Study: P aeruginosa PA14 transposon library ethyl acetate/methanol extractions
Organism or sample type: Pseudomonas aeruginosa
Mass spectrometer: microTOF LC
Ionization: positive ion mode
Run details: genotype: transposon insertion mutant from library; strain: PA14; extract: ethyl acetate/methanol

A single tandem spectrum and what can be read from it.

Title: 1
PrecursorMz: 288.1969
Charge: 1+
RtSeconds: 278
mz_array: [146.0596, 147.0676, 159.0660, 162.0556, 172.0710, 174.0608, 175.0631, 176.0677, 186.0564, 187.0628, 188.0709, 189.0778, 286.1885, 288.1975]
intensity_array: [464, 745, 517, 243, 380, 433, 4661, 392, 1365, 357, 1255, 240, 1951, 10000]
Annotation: Ion formula C18H26NO2+; adduct and structure open.
Assigned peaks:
- 288.1975 precursor
- 188.0709 C11H10NO2+
- 162.0556 C9H8NO2+
- 146.0596 C9H8NO+
